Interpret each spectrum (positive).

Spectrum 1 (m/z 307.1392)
**S (over 40%)** 261.1341 [C13H17N4O2+ (loss of CH2O2)] / 193.0717 [C8H9N4O2+] / 176.0451 [C8H6N3O2+] / 148.0497 [C7H6N3O+]
**M (10 to 40%)** 243.1238 [C13H15N4O+ (loss of CH2O2 + H2O)] / 69.0697 [C5H9+]
**W (up to 10%)** 307.1411 [C14H19N4O4+ precursor] / 175.0607 [C8H7N4O+]
What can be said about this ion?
Ion C14H19N4O4+, likely [M+H]+ of C14H18N4O4; structure open. Estimated probability 0.98. Observed at 2.9 min.

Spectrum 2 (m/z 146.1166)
**S (over 40%)** 86.0956 [C5H12N+ (loss of C2H4O2)] / 72.0807 [C4H10N+ (loss of C3H6O2)] / 55.0541 [C4H7+ (loss of C3H9NO2)] / 44.0487 [C2H6N+] / 43.0537 [C3H7+]
**M (10 to 40%)** 106.0016 / 100.0463 / 72.9369 / 69.0693 [C5H9+ (loss of C2H7NO2)] / 56.9649
**W (up to 10%)** 84.9600 / 80.0074 / 65.9660 / 62.9826 / 61.0276 [C2H5O2+ (loss of C5H11N)] / 60.9399 / 59.0473 / 58.0278 [C2H4NO+ (loss of C5H12O)] / 46.0283 [CH4NO+]
Which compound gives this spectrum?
The ion is C7H16NO2+. Estimated probability 0.97. Observed at 1.9 min.

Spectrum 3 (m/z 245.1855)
**S (over 40%)** 86.0961 [C5H12N+] / 69.0698 [C5H9+] / 44.0491 [C2H6N+] / 41.0383 [C3H5+]
**M (10 to 40%)** 57.0568
**W (up to 10%)** 67.0540 [C5H7+] / 58.0645 [C3H8N+] / 43.0534
What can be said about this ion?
Ion C12H25N2O3+, likely [M+H]+ of C12H24N2O3; structure open. Estimated probability 0.99. Observed at 2.0 min.

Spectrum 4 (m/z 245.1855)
**S (over 40%)** 86.0962 [C5H12N+] / 69.0696 [C5H9+] / 44.0491 [C2H6N+] / 41.0379 [C3H5+]
**M (10 to 40%)** 57.0565 / 43.0535 [C3H7+]
**W (up to 10%)** 139.0395 / 120.0804 [C8H10N+] / 83.9752 / 82.9804 / 72.0803 / 57.0696 [C4H9+] / 43.0416
What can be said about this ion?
Ion C12H25N2O3+, likely [M+H]+ of C12H24N2O3; structure open. Estimated probability 0.98. Observed at 2.7 min.

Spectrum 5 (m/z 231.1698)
**S (over 40%)** 86.0963 [C5H12N+] / 72.0807 [C4H10N+]
**M (10 to 40%)** 55.0540 [C4H7+]
**W (up to 10%)** 69.0699 / 44.0495
What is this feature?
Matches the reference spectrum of ValylIsoleucine. Formula C11H22N2O3, ion [M+H]+, structure CCC(C)C(NC(=O)C(N)C(C)C)C(=O)O. A positional isomer or stereoisomer could give the same spectrum. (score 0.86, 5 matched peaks). Observed at 2.4 min.

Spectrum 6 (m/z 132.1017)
**S (over 40%)** 86.0963 [C5H12N+ (loss of CH2O2)] / 44.0493 [C2H6N+ (loss of C4H8O2)] / 43.0536 [C3H7+ (loss of C3H7NO2)]
**M (10 to 40%)** 69.0700 [C5H9+ (loss of CH5NO2)] / 41.0382 [C3H5+ (loss of C3H9NO2)]
**W (up to 10%)** 57.0569
What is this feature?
The ion is C6H14NO2+. Estimated probability 1.00. Observed at 1.4 min.

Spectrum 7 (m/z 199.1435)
**S (over 40%)** 199.1437 [C10H19N2O2+ precursor] / 171.1491 [C9H19N2O+ (loss of CO)] / 72.0805 [C4H10N+]
**M (10 to 40%)** 154.1226 [C9H16NO+ (loss of CH3NO)] / 126.1270 [C8H16N+ (loss of C2H3NO2)]
**W (up to 10%)** 100.0756 [C5H10NO+ (loss of C5H9NO)]
What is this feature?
The ion is C10H19N2O2+. Class: Carboxylic acids and derivatives. Estimated probability 1.00. Observed at 2.4 min.

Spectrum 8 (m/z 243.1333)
**S (over 40%)** 197.1288 [C10H17N2O2+ (loss of CH2O2)] / 86.0957 [C5H12N+]
**M (10 to 40%)** 243.1336 [C11H19N2O4+ precursor] / 132.1026 [C6H14NO2+] / 129.0659 [C5H9N2O2+] / 84.0446 [C4H6NO+]
**W (up to 10%)** 225.1247 / 144.1020 [C7H14NO2+ (loss of C4H5NO2)]
Annotation?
Ion C11H19N2O4+, likely [M+H]+ of C11H18N2O4; structure open. Estimated probability 0.83. Observed at 2.2 min.
Possible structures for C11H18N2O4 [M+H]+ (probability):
3-(5-butan-2-yl-3,6-dioxopiperazin-2-yl)propanoic acid, CCC(C)C1NC(=O)C(CCC(=O)O)NC1=O, p=0.07
PyroglutamylIsoleucine, CCC(C)C(NC(=O)C1CCC(=O)N1)C(=O)O, p=0.06
Pyroglutamylleucine, CC(C)CC(NC(=O)C1CCC(=O)N1)C(=O)O, p=0.05
other, p=0.82

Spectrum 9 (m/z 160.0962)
**S (over 40%)** 58.0649 [C3H8N+] / 57.0331 [C3H5O+]
**M (10 to 40%)** 72.0808 [C4H10N+ (loss of C3H4O3)] / 56.9649
**W (up to 10%)** 148.0745 / 106.0654 [C7H8N+ (loss of 3 H2O)] / 104.9508 / 104.0703 [C4H10NO2+ (loss of C3H4O)] / 99.0452 / 97.9648 / 86.9530 / 82.0670 / 81.9584 / 60.9858 / 58.9597 / 55.9344 / 55.0539 [C4H7+] / 55.0180 [C3H3O+] / 45.0324 / 43.0170 [C2H3O+]
Annotation?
Ion C7H14NO3+, likely [M+H]+ of C7H13NO3; structure open. Estimated probability 0.93. Observed at 1.9 min.
Possible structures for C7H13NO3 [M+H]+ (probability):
2-(propanoylamino)butanoic acid, CCC(=O)NC(CC)C(=O)O (in silico), p=0.12
other, p=0.88

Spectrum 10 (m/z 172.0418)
**S (over 40%)** 172.0429 [C7H10NO2S+ precursor] / 127.0446 / 126.0371 [C6H8NS+ (loss of CH2O2)]
**M (10 to 40%)** 157.0203 / 126.0914 / 98.0961
**W (up to 10%)** 128.0510 / 114.0552 [C5H8NO2+ (loss of C2H2S)] / 113.0059 / 107.0497 [C7H7O+ (loss of H3NOS)] / 99.0145 / 96.9611 / 70.0646 [C4H8N+] / 55.0539 [C4H7+] / 53.0371 / 41.0386 [C3H5+]
What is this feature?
Ion C7H10NO2S+, likely [M+H]+ of C7H9NO2S; structure open. Class: Azoles. Estimated probability 0.92. Observed at 2.2 min.

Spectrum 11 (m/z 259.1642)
**S (over 40%)** 132.1020 [C6H14NO2+] / 118.0863 [C5H12NO2+] / 86.0962 [C5H12N+] / 72.0806 [C4H10N+]
**M (10 to 40%)** 100.0763 [C5H10NO+]
**W (up to 10%)** 244.0730 / 241.1546 / 231.1709 [C11H23N2O3+ (loss of CO)] / 114.0908 [C6H12NO+] / 69.0686
Best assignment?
Ion C12H23N2O4+, likely [M+H]+ of C12H22N2O4; structure open. Estimated probability 0.99. Observed at 2.6 min.
Possible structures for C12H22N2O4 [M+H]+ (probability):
CCC(C)C(NC(=O)C(NC=O)C(C)C)C(=O)O (in silico), p=0.07
CCC(C)C(NC=O)C(=O)NC(C(=O)O)C(C)C (in silico), p=0.03
other, p=0.90

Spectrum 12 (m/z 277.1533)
**S (over 40%)** 136.0758 [C8H10NO+]
**M (10 to 40%)** 204.1390 [C13H18NO+ (loss of C2H3NO2)] / 171.1130 [C8H15N2O2+] / 107.0495 [C7H7O+] / 86.0953 [C5H12N+]
**W (up to 10%)** 249.1584 [C14H21N2O2+ (loss of CO)] / 232.1335 [C14H18NO2+ (loss of CH3NO)] / 194.9369 / 148.0747 [C9H10NO+] / 126.0903 [C7H12NO+] / 121.0655 [C8H9O+] / 114.0922 [C6H12NO+] / 91.0548 [C7H7+]
What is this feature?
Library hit: Cyclo(Tyr-Leu); C15H20N2O3; [M+H]+; C(C(C)C)C1NC(=O)C(Cc2ccc(O)cc2)NC1=O. Regioisomers cannot be ruled out by MS2. Observed at 2.3 min.

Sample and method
Instrument: 6540 Q-TOF LC/MS
Run type: blank
Dataset: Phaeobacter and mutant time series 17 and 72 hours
